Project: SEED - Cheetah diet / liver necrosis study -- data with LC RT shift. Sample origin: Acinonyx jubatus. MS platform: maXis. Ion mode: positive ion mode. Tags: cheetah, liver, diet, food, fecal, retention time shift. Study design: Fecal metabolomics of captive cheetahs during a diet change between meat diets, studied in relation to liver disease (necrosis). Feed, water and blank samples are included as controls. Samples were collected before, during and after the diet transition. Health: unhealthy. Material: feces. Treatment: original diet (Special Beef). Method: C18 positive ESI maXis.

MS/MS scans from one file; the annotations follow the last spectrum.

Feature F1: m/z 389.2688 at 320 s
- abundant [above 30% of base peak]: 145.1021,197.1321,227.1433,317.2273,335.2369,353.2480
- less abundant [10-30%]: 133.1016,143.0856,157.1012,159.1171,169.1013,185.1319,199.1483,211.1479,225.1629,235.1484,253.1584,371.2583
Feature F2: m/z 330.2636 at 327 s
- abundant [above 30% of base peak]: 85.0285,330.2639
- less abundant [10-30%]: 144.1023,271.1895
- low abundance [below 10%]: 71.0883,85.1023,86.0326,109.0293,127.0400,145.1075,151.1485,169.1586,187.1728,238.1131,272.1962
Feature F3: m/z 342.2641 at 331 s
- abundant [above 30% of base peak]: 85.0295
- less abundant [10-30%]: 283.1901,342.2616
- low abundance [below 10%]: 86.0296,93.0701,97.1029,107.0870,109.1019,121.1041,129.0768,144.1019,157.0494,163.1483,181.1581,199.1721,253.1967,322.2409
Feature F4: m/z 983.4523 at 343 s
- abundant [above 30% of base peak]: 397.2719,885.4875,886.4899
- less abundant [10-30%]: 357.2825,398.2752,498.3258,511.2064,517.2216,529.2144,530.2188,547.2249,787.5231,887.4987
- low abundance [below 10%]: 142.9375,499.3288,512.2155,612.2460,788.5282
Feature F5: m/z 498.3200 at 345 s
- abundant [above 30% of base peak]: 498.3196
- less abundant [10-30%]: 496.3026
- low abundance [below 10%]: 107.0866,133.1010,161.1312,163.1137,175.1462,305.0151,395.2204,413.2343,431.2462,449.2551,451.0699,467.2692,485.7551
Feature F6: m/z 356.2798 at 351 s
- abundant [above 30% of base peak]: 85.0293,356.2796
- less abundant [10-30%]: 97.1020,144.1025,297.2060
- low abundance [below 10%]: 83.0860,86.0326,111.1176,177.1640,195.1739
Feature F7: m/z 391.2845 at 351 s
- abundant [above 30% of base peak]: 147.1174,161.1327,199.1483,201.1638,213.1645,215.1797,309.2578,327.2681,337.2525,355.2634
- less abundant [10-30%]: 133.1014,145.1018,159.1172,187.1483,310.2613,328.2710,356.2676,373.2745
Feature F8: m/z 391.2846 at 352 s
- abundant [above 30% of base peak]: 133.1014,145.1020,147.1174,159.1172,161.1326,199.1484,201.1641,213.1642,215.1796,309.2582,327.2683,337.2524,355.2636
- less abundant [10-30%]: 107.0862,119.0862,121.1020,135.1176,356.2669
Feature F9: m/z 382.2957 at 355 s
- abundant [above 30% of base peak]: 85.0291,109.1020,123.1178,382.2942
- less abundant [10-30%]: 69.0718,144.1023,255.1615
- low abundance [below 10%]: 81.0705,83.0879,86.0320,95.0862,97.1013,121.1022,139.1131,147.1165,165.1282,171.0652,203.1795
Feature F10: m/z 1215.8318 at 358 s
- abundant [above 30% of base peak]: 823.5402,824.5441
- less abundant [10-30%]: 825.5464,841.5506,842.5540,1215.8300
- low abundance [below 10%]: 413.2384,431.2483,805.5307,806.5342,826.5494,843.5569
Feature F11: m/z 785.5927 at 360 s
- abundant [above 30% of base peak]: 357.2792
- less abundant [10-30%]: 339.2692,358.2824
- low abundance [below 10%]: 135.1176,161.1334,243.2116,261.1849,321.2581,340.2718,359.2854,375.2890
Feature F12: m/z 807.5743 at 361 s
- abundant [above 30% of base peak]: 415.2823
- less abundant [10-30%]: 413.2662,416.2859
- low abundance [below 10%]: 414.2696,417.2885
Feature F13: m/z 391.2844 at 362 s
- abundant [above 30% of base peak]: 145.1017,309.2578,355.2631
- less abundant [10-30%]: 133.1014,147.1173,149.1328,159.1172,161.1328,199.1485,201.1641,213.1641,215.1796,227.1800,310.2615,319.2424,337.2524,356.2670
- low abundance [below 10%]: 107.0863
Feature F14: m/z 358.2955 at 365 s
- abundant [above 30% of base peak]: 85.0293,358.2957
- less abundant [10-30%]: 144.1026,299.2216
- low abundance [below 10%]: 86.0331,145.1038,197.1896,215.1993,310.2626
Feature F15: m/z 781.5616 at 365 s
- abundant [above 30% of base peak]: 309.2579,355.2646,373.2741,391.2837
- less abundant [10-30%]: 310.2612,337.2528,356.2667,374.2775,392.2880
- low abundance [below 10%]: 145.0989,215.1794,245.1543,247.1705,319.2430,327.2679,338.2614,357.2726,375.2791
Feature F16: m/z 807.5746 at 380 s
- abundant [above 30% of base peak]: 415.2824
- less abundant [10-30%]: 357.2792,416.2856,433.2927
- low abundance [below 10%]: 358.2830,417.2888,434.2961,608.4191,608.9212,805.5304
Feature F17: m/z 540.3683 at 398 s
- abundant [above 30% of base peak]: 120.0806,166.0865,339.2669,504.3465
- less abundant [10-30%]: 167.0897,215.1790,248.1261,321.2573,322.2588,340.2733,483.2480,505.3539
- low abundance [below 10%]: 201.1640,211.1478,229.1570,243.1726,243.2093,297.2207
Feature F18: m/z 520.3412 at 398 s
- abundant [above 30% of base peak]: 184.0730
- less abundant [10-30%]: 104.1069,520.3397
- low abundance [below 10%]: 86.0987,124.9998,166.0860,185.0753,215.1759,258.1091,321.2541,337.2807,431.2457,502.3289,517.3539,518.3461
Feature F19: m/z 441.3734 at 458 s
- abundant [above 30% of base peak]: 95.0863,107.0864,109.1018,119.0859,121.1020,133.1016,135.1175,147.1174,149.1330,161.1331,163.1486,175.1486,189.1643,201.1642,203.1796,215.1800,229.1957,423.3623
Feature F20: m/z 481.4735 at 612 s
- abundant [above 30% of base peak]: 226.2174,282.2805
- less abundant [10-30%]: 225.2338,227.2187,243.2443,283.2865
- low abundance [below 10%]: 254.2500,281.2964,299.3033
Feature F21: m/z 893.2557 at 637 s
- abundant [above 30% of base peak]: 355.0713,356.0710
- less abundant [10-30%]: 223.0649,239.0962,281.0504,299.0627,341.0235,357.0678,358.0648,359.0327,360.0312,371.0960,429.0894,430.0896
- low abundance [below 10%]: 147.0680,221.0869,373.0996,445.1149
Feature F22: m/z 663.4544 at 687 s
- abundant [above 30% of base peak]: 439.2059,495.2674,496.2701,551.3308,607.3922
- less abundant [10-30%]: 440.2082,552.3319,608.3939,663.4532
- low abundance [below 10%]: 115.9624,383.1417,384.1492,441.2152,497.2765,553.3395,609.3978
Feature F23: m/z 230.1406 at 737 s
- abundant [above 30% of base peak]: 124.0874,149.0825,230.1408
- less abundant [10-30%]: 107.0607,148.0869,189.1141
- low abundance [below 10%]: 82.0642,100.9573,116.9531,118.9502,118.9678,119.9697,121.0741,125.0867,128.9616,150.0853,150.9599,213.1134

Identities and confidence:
F1 (389.2688): Composition C24H37O4+; not identified further. Confidence 1.00.
F2 (330.2636): CAR 11:0, C18H35NO4, [M+H]+; acylcarnitine by its class-specific fragments.
F3 (342.2641): Level 3: CAR 12:1 | C19H35NO4 | [M+H]+.
F4 (983.4523): No annotation.
F5 (498.3200): Unknown.
F6 (356.2798): [M+H]+ of CAR 13:1, C20H37NO4 (rule-based lipid annotation).
F7 (391.2845): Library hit: 12-Ketolithocholic acid; C24H38O4; [M+H]+; C1CC(O)CC2CCC3C(CC(=O)C4(C)C(C(C)CCC(=O)O)CCC34)C12C.
F8 (391.2846): 12-Ketolithocholic acid, C24H38O4, [M+H]+, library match (level 2). SMILES C12(C)C(=O)CC3C(CCC4CC(O)CCC43C)C1CCC2C(C)CCC(=O)O
F9 (382.2957): Composition C22H40NO4+; not identified further.
F10 (1215.8318): Unassigned.
F11 (785.5927): Composition C48H81O8+; not identified further. Confidence 1.00.
Ranked candidates for C24H40O4 [2M+H]+: 30% Deoxycholic acid, CC(CCC(=O)O)C1CCC2C3CCC4CC(O)CCC4(C)C3CC(O)C12C; 13% ChenoDeoxyCholic acid, CC(CCC(=O)O)C1CCC2C3C(O)CC4CC(O)CCC4(C)C3CCC12C; 5% Hyodeoxycholic acid, CC(CCC(=O)O)C1CCC2C3CC(O)C4CC(O)CCC4(C)C3CCC12C; 4% CC(CCC(=O)O)C1CCC2C3CCC4CC(O)CCC4(C)C3C(O)CC12C; 3% 1beta,3alpha-Dihydroxy-5beta-cholan-24-oic Acid, CC(CCC(=O)O)C1CCC2C3CCC4CC(O)CC(O)C4(C)C3CCC12C; 45% something else
F12 (807.5743): Composition C48H80NaO8+; not identified further. Likely class: Steroids and steroid derivatives.
F13 (391.2844): Putatively 12-Ketolithocholic acid (C24H38O4, [M+H]+): CC(CCC(=O)O)C1CCC2C3CCC4CC(O)CCC4(C)C3CC(=O)C12C
F14 (358.2955): Lipid: CAR 13:0 (C20H39NO4, [M+H]+).
F15 (781.5616): Composition C48H77O8+; not identified further. Confidence 1.00.
F16 (807.5746): Composition C48H80NaO8+; not identified further.
F17 (540.3683): C33H49NO5, seen as [M+H]+. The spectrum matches Phe-DCA, CC(CCC(=O)NC(Cc1ccccc1)C(=O)O)C1CCC2C3CCC4CC(O)CCC4(C)C3CC(O)C12C (MSI level 2). The isomer Phenylalanine conjugated chenodeoxycholic acid (CC(CCC(=O)NC(Cc1ccccc1)C(=O)O)C1CCC2C3C(O)CC4CC(O)CCC4(C)C3CCC12C) fits about as well.
F18 (520.3412): Lipid: LPC 18:2 (C26H50NO7P, [M+H]+). Double-bond position and branching are not determined.
F19 (441.3734): [M+H]+, C30H48O2, CC1(C)C=CC2(C)CCC3(C)C(=CCC4C5(C)CCC(O)C(C)(CO)C5CCC43C)C2C1, Soyaspongenol C [level 2]
F20 (481.4735): C30H61N2O2+; most likely C30H60N2O2 as [M+H]+. No structure assigned. Confidence 0.97.
Ranked candidates for C30H60N2O2 [M+H]+: 18% CCCCCCCCCCCCCCCC(=O)NCCNC(=O)CCCCCCCCCCC (in silico); 82% something else
F21 (893.2557): No annotation.
F22 (663.4544): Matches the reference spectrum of Tris(2,4-di-tert-butylphenyl)phosphate. Formula C42H63O4P, ion [M+H]+, structure CC(C)(C)c1cc(C(C)(C)C)ccc1OP(=O)(Oc1ccc(C(C)(C)C)cc1C(C)(C)C)Oc1ccc(C(C)(C)C)cc1C(C)(C)C.
F23 (230.1406): Composition C12H16N5+; not identified further.
